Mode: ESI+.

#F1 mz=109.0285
81.034  1000 <C5H5O+ (loss of CO)>, 109.028  325 <C6H5O2+ precursor>, 81.070  115, 79.054  50
-> Ion formula C6H5O2+; adduct and structure open. Confidence 1.00. tR 386 s.
Ranked candidates: 1,4-benzoquinone, O=C1C=CC(=O)C=C1 as [M+H]+, p=0.23; 1,2-Benzoquinone, O=C1C=CC=CC1=O as [M+H]+, p=0.15; 5-Hydroxymethyl-2-furancarboxaldehyde, O=Cc1ccc(CO)o1 as [M+H-H2O]+, p=0.14; Pyrogallol, Oc1cccc(O)c1O as [M+H-H2O]+, p=0.04; Hydroxyquinol, Oc1ccc(O)c(O)c1 as [M+H-H2O]+, p=0.03; not listed, p=0.41

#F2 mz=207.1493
190.123  1000 <C12H16NO+ (loss of NH3)>, 72.081  498 <C4H10N+>, 91.054  354 <C7H7+>, 207.150  282 <C12H19N2O+ precursor>, 120.081  201 <C8H10N+ (loss of C4H9NO)>, 105.034  189 <C7H5O+>, 176.107  145 <C11H14NO+ (loss of CH5N)>, 86.096  95 <C5H12N+>, 84.960  68, 147.117  31
-> Likely formula C12H18N2O ([M+H]+, ion C12H19N2O+). Likely class: Benzene and substituted derivatives. Confidence 0.97. tR 396 s.
Ranked candidates for C12H18N2O [M+H]+: N-(4-aminobutyl)-2-phenylacetamide, NCCCCNC(=O)Cc1ccccc1 (in silico), p=0.22; not listed, p=0.78

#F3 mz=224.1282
224.129  1000 <C12H18NO3+ precursor>, 93.070  507 <C7H9+>, 165.055  385 <C9H9O3+ (loss of C3H9N)>, 200.984  312, 121.065  216 <C8H9O+>, 218.994  188, 79.054  177 <C6H7+>, 172.952  172, 91.054  165 <C7H7+>, 119.049  157 <C8H7O+>, 213.941  87, 95.049  70 <C6H7O+>, 190.925  59, 190.963  55, 80.050  42 <C5H6N+>, 83.050  41 <C5H7O+>, 154.941  36, 206.081  23
-> Ion formula C12H18NO3+; adduct and structure open. Confidence 0.99. tR 412 s.

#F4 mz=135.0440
107.049  1000 <C7H7O+ (loss of CO)>, 135.044  445 <C8H7O2+ precursor>, 79.054  145 <C6H7+ (loss of C2O2)>, 107.085  112, 95.049  87, 125.961  76, 132.964  76, 72.937  75, 90.948  71, 93.070  64, 108.958  45
-> Ion formula C8H7O2+; adduct and structure open. Confidence 1.00. tR 430 s.
Ranked candidates: Mandelic acid, O=C(O)C(O)c1ccccc1 as [M+H-H2O]+, p=0.09; Phenoxyacetic acid, O=C(O)COc1ccccc1 as [M+H-H2O]+, p=0.05; 4-hydroxyphenylacetic acid, O=C(O)Cc1ccc(O)cc1 as [M+H-H2O]+, p=0.04; 2-Coumaranone, O=C1Cc2ccccc2O1 as [M+H]+, p=0.04; 3-Hydroxyphenylacetic acid, O=C(O)Cc1cccc(O)c1 as [M+H-H2O]+, p=0.03; not listed, p=0.75

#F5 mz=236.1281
236.128  1000 <C13H18NO3+ precursor>, 149.060  430 <C9H9O2+ (loss of C4H9NO)>, 177.055  307 <C10H9O3+ (loss of C3H9N)>, 131.049  219 <C9H7O+>, 133.065  54 <C9H9O+>, 218.081  46, 105.070  42 <C8H9+>, 213.923  34, 208.097  29 <C11H14NO3+ (loss of C2H4)>, 134.060  28 <C8H8NO+>, 86.096  17, 190.086  15, 192.138  15, 176.070  15, 103.054  13
-> Ion formula C13H18NO3+; adduct and structure open. Confidence 1.00. tR 432 s.

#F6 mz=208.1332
149.060  1000 <C9H9O2+ (loss of C3H9N)>, 208.133  564 <C12H18NO2+ precursor>, 107.049  268 <C7H7O+>, 190.107  101, 203.939  70, 105.070  64 <C8H9+>, 72.081  50 <C4H10N+>, 184.955  49, 184.971  40, 129.102  38, 84.081  38
-> Ion formula C12H18NO2+; adduct and structure open. Confidence 0.99. tR 437 s.
Ranked candidates: C[N+](C)(C)Cc1ccc(CC(=O)O)cc1 as [M]+ (in silico), p=0.10; Phenylalanine betaine, C[N+](C)(C)C(Cc1ccccc1)C(=O)[O-] as [M]+, p=0.05; not listed, p=0.85

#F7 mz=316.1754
84.081  1000 <C5H10N+>, 102.091  135 <C5H12NO+>, 316.176  111 <C15H26NO6+ precursor>
-> Ion formula C15H26NO6+; adduct and structure open. Confidence 0.98. tR 439 s.

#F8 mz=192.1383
133.065  1000 <C9H9O+ (loss of C3H9N)>, 192.138  957 <C12H18NO+ precursor>, 105.070  497 <C8H9+ (loss of C4H9NO)>, 184.956  56, 166.945  35
-> Ion formula C12H18NO+; adduct and structure open. Confidence 1.00. tR 441 s.
Ranked candidates for C12H18NO [M]+: (4-acetylphenyl)methyl-trimethylazanium, CC(=O)c1ccc(C[N+](C)(C)C)cc1, p=0.45; not listed, p=0.55

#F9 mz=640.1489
138.055  1000 <C7H8NO2+>, 204.087  651 <C8H14NO5+>, 126.055  647 <C6H8NO2+>, 84.045  277 <C4H6NO+>, 168.066  261 <C8H10NO3+>, 186.076  242 <C8H12NO4+>, 144.065  211 <C6H10NO3+>, 261.037  166 <C6H14O9P+>, 96.044  78 <C5H6NO+>, 109.028  75 <C6H5O2+>, 98.060  66 <C5H8NO+>, 98.984  52 <H4O4P+>, 81.034  48 <C5H5O+>, 127.039  33
-> Ion formula C20H35NO20P+; adduct and structure open. Likely class: Organooxygen compounds. Confidence 0.98. tR 442 s.

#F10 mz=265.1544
177.055  1000 <C10H9O3+ feruloyl acylium>, 145.028  484 <C9H5O2+>, 265.154  120 <C14H21N2O3+ precursor>, 72.081  119 <C4H10N+ (piece *CCCCN)>, 89.107  99 <C4H13N2+ (piece *NCCCCN)>, 117.033  76 <C8H5O+>, 248.128  48 <C14H18NO3+ (loss of NH3)>, 149.060  35 <C9H9O2+ (piece *C=Cc1ccc(O)c(OC)c1)>
-> [M+H]+, C14H20N2O3, COc1cc(C=CC(=O)NCCCCN)ccc1O, Feruloylputrescine [level 2] A positional isomer or stereoisomer could give the same spectrum. tR 443 s.

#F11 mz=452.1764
141.055  1000 <C7H9O3+>, 109.028  736 <C6H5O2+>, 73.029  730 <C3H5O2+>, 97.028  628 <C5H5O2+>, 115.039  486 <C5H7O3+>, 85.028  424 <C4H5O2+>, 127.039  213 <C6H7O3+>, 237.076  153 <C12H13O5+>, 145.049  153 <C6H9O4+>, 447.347  126, 177.055  99 <C10H9O3+>, 133.049  86 <C5H9O4+>, 452.183  85, 207.065  83 <C11H11O4+>, 153.054  80 <C8H9O3+>, 150.076  79 <C5H12NO4+>, 165.055  74 <C9H9O3+>, 70.065  72
-> Ion formula C18H30NO12+; adduct and structure open. Likely class: Organooxygen compounds. Confidence 1.00. tR 443 s.

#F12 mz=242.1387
83.049  1000 <C5H7O+>, 124.076  939 <C7H10NO+>, 142.086  659 <C7H12NO2+>, 80.050  405 <C5H6N+>, 81.034  353 <C5H5O+>, 82.065  315 <C5H8N+>, 242.139  300 <C12H20NO4+ precursor>, 125.060  254 <C7H9O2+>, 224.128  136 <C12H18NO3+ (loss of H2O)>, 107.049  127 <C7H7O+>, 79.054  90 <C6H7+>, 100.076  70 <C5H10NO+>, 81.070  66 <C6H9+>, 96.081  49 <C6H10N+>, 96.044  44 <C5H6NO+>, 95.049  43 <C6H7O+>, 97.065  40 <C6H9O+>, 98.060  36
-> Ion formula C12H20NO4+; adduct and structure open. Likely class: Tropane alkaloids. Confidence 1.00. tR 444 s.

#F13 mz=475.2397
72.081  1000 <C4H10N+>, 229.118  564 <C10H17N2O4+>, 247.129  476 <C10H19N2O5+>, 201.123  379 <C9H17N2O3+>, 148.060  305 <C5H10NO4+>, 102.055  146 <C4H8NO2+>, 84.044  102 <C4H6NO+>, 183.112  95 <C9H15N2O2+>, 458.117  70, 84.081  67 <C5H10N+>, 328.187  57 <C15H26N3O5+>, 180.088  53 <C6H14NO5+>, 129.102  49 <C6H13N2O+>
-> Likely formula C20H34N4O9 ([M+H]+, ion C20H35N4O9+). Likely class: Polypeptides. Confidence 0.99. tR 446 s.
Ranked candidates for C20H34N4O9 [M+H]+: CC(C)C(NC(=O)C(N)CCC(=O)O)C(=O)NC(C(=O)NC(CCC(=O)O)C(=O)O)C(C)C (in silico), p=0.20; not listed, p=0.80

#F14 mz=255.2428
184.170  1000 <C11H22NO+ (loss of C4H9N)>, 72.081  829 <C4H10N+>, 255.243  389 <C15H31N2O+ precursor>, 127.112  84 <C8H15O+>
-> Ion formula C15H31N2O+; adduct and structure open. Confidence 0.99. tR 448 s.
Ranked candidates for C15H30N2O [M+H]+: CCCCCCCC(=O)NCCCN1CCCC1 (in silico), p=0.15; not listed, p=0.85

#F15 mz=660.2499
177.055  1000 <C10H9O3+>, 145.028  353 <C9H5O2+>, 142.086  118 <C7H12NO2+>, 117.033  60 <C8H5O+>, 160.097  53 <C7H14NO3+>, 321.097  48 <C16H17O7+>, 125.060  43 <C7H9O2+>
-> Best ion formula, uncertain: C29H42NO16+. Confidence 0.84. tR 452 s.

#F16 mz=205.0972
146.060  1000 <C9H8NO+ (loss of C2H5NO)>, 188.071  899 <C11H10NO2+ (loss of NH3)>, 118.065  259 <C8H8N+ (loss of C3H5NO2)>, 151.039  246, 144.081  181 <C10H10N+ (loss of CH3NO2)>, 159.092  91 <C10H11N2+ (loss of CH2O2)>, 132.081  82 <C9H10N+ (loss of C2H3NO2)>, 170.060  70 <C11H8NO+ (loss of H2O + NH3)>, 97.028  57, 85.028  41
-> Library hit: Tryptophan; C11H12N2O2; [M+H]+; NC(Cc1c[nH]c2ccccc12)C(=O)O. The spectrum does not separate it from O=C(O)CNCc1c[nH]c2ccccc12. Class: Organoheterocyclic compounds / Indoles and derivatives. tR 457 s.

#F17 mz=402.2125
202.107  1000 <C9H16NO4+>, 402.212  736 <C19H32NO8+ precursor>, 145.050  432 <C6H9O4+>, 123.117  285 <C9H15+>, 122.096  176 <C8H12N+>, 81.070  151 <C6H9+>, 84.081  112 <C5H10N+>, 102.091  92 <C5H12NO+>, 240.159  85 <C13H22NO3+>, 99.044  67 <C5H7O2+>, 302.159  60 <C14H24NO6+>, 140.107  58 <C8H14NO+>, 101.023  48 <C4H5O3+>, 162.076  44 <C6H12NO4+>, 228.123  42 <C11H18NO4+>
-> Likely formula C19H31NO8 ([M+H]+, ion C19H32NO8+). Likely class: Carboxylic acids and derivatives. Confidence 0.95. tR 459 s.
Ranked candidates for C19H31NO8 [M+H]+: CC1(C)CC(OC(=O)CCC(=O)O)CC(C)(C)N1CCOC(=O)CCC(=O)O (in silico), p=0.22; not listed, p=0.78

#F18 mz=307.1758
177.054  1000 <C10H9O3+ feruloyl acylium>, 307.176  490 <C15H23N4O3+ precursor>, 145.028  455 <C9H5O2+>, 114.103  185 <C5H12N3+ (piece *CCCCN=C(N)N)>, 290.149  73, 131.129  66 <C5H15N4+ (piece *NCCCCN=C(N)N)>, 72.081  64 <C4H10N+>, 117.033  63, 247.144  33, 248.128  33
-> [M+H]+, C15H22N4O3, COc1cc(C=CC(=O)NCCCCN=C(N)N)ccc1O, Feruloyl agmatine [level 2]. Class: Phenylpropanoids and polyketides > Cinnamic acids and derivatives. tR 459 s.

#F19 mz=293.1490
147.044  1000 <C9H7O2+>, 147.113  134 <C6H15N2O2+>, 119.049  125 <C8H7O+>, 84.081  110 <C5H10N+>, 293.149  78 <C15H21N2O4+ precursor>, 130.086  77 <C6H12NO2+>, 123.117  74 <C9H15+>, 202.107  70 <C9H16NO4+ (loss of C6H5N)>, 102.091  64 <C5H12NO+>, 81.070  42 <C6H9+>, 145.050  42 <C6H9O4+>, 193.139  41, 171.125  35, 91.054  34
-> Likely formula C15H20N2O4 ([M+H]+, ion C15H21N2O4+). Likely class: Cinnamic acids and derivatives. Confidence 0.98. tR 460 s.
Ranked candidates for C15H20N2O4 [M+H]+: NC(CCCCNC(=O)C=Cc1ccc(O)cc1)C(=O)O (in silico), p=0.25; not listed, p=0.75

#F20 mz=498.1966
177.055  1000 <C10H9O3+>, 145.028  403 <C9H5O2+>, 142.086  336 <C7H12NO2+>, 160.097  150 <C7H14NO3+>, 125.060  143 <C7H9O2+>, 117.033  66 <C8H5O+>, 498.197  51 <C23H32NO11+ precursor>, 98.060  38, 79.054  31
-> Ion formula C23H32NO11+; adduct and structure open. Likely class: Cinnamic acids and derivatives. Confidence 0.95. tR 463 s.

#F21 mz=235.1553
235.155  1000 <C12H19N4O+ precursor>, 105.034  856 <C7H5O+>, 176.107  788 <C11H14NO+ (loss of CH5N3)>, 175.123  526 <C11H15N2+ (loss of CH4N2O)>, 218.129  337 <C12H16N3O+ (loss of NH3)>, 115.087  184 <C5H11N2O+>, 134.060  76 <C8H8NO+>, 72.081  64 <C4H10N+>, 120.081  33, 122.060  33, 193.134  31
-> Ion formula C12H19N4O+; adduct and structure open. Likely class: Benzene and substituted derivatives. Confidence 1.00. tR 464 s.

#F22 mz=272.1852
272.185  1000 <C14H26NO4+ precursor>, 123.117  307 <C9H15+>, 81.070  186 <C6H9+>, 84.081  96 <C5H10N+>, 140.143  93 <C9H18N+>, 115.039  88 <C5H7O3+>, 95.086  29 <C7H11+>, 184.170  19 <C11H22NO+ (loss of C3H4O3)>, 133.050  18 <C5H9O4+>, 72.081  15 <C4H10N+>, 121.065  13 <C8H9O+>, 87.044  11, 161.012  9
-> Likely formula C14H25NO4 ([M+H]+, ion C14H26NO4+). Confidence 0.95. tR 466 s.
Ranked candidates for C14H25NO4 [M+H]+: CC1(C)CC(OC(=O)CCCC(=O)O)CC(C)(C)N1, p=0.44; COC(=O)CCC(=O)OC1CC(C)(C)NC(C)(C)C1, p=0.19; CC(CC(=O)OC1CC(C)(C)NC(C)(C)C1)C(=O)O, p=0.05; not listed, p=0.32

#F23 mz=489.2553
72.081  1000 <C4H10N+>, 261.144  554 <C11H21N2O5+>, 229.118  532 <C10H17N2O4+>, 162.076  483 <C6H12NO4+>, 201.123  450 <C9H17N2O3+>, 86.096  341 <C5H12N+>, 102.055  234 <C4H8NO2+>, 144.065  228 <C6H10NO3+>, 70.066  210 <C4H8N+>, 84.044  176 <C4H6NO+>, 84.081  145 <C5H10N+>, 183.113  105 <C9H15N2O2+>, 328.187  97 <C15H26N3O5+>, 129.102  86 <C6H13N2O+>, 444.201  34, 132.045  33
-> Likely formula C21H36N4O9 ([M+H]+, ion C21H37N4O9+). Confidence 1.00. tR 467 s.

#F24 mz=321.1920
177.055  1000 <C10H9O3+>, 321.191  674 <C16H25N4O3+ precursor>, 221.070  451, 145.028  379 <C9H5O2+>, 203.059  331, 128.118  265 <C6H14N3+>, 84.960  188, 146.996  138, 72.081  84 <C4H10N+>, 247.144  80 <C14H19N2O2+ (loss of C2H6N2O)>, 248.128  77 <C14H18NO3+ (loss of C2H7N3)>, 102.970  66, 114.103  61 <C5H12N3+>, 304.165  61 <C16H22N3O3+ (loss of NH3)>, 117.033  58 <C8H5O+>, 265.155  57 <C14H21N2O3+ (loss of C2H4N2)>, 120.981  54, 70.065  52 <C4H8N+>
-> Likely formula C16H24N4O3 ([M+H]+, ion C16H25N4O3+). Likely class: Cinnamic acids and derivatives. Confidence 0.97. tR 467 s.
Ranked candidates for C16H24N4O3 [M+H]+: CNC(=N)NCCCCNC(=O)C=Cc1ccc(O)c(OC)c1 (in silico), p=0.07; COc1cc(C=CC(=O)NCCCCCNC(=N)N)ccc1O (in silico), p=0.05; not listed, p=0.88

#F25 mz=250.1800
91.054  1000 <C7H7+>, 250.180  892 <C15H24NO2+ precursor>, 158.118  291 <C8H16NO2+ (loss of C7H8)>
-> Ion formula C15H24NO2+; adduct and structure open. Confidence 1.00. tR 468 s.
Ranked candidates: C[N+](C)(CCCCCC(=O)O)Cc1ccccc1 as [M]+ (in silico), p=0.09; CCOC(=O)C[N+](CC)(CC)Cc1ccccc1 as [M]+ (in silico), p=0.04; 1-phenylmethoxy-3-piperidin-1-ylpropan-2-ol, OC(COCc1ccccc1)CN1CCCCC1 as [M+H]+, p=0.04; not listed, p=0.83

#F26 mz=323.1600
177.055  1000 <C10H9O3+>, 145.028  396 <C9H5O2+>, 202.107  87, 84.081  79, 117.033  75 <C8H5O+>, 323.160  69 <C16H23N2O5+ precursor>, 123.117  59, 145.049  56, 81.070  50, 143.094  47, 147.113  42 <C6H15N2O2+>, 163.039  33 <C9H7O3+>, 130.086  32 <C6H12NO2+>
-> Level 3: related to the [M+H]+ ion of Feruloylputrescine, COc1cc(C=CC(=O)NCCCCN)ccc1O, with +C2H2O2 (+58.0055 Da). Formula C16H22N2O5, [M+H]+. The link is tentative. tR 468 s.

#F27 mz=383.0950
383.094  1000 <C15H20NaO10+ precursor>, 185.042  169 <C6H10NaO5+>, 221.042  126 <C9H10NaO5+>, 86.096  16, 70.065  14, 84.081  9, 140.107  5
-> Likely formula C15H20O10 ([M+Na]+, ion C15H20NaO10+). Confidence 0.99. tR 469 s.
Ranked candidates for C15H20O10 [M+Na]+: Benzoic acid + 1O, 2MeO, O-Hex, COc1cc(C(=O)OC2OC(CO)C(O)C(O)C2O)cc(OC)c1O, p=0.07; Glucosyringic acid, COc1cc(C(=O)O)cc(OC)c1OC1OC(CO)C(O)C(O)C1O, p=0.07; not listed, p=0.86

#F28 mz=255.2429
184.170  1000 <C11H22NO+ (loss of C4H9N)>, 72.081  800 <C4H10N+>, 255.243  391 <C15H31N2O+ precursor>, 127.112  84 <C8H15O+>, 190.952  73, 84.081  43 <C5H10N+>, 172.940  43
-> Ion formula C15H31N2O+; adduct and structure open. Confidence 0.99. tR 470 s.
Ranked candidates for C15H30N2O [M+H]+: CCCCCCCC(=O)NCCCN1CCCC1 (in silico), p=0.15; not listed, p=0.85

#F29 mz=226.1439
126.091  1000 <C7H12NO+>, 109.065  645 <C7H9O+>, 82.065  421 <C5H8N+>, 83.049  288 <C5H7O+>, 226.144  263 <C12H20NO3+ precursor>, 84.045  205 <C4H6NO+>, 108.081  99 <C7H10N+>, 100.076  87 <C5H10NO+>, 81.070  86 <C6H9+>, 79.054  63 <C6H7+>
-> Ion formula C12H20NO3+; adduct and structure open. Confidence 0.99. tR 473 s.

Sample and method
Organism: Solanum lycopersicum
Acquired on: Q Exactive
Sample metadata: method: Scherzo column, positive ESI, Q Exactive; time: 2 days post planting; material: Seedling; extract: methanol-water (1:1)
Title: Tomato Endophyte Positive Mode
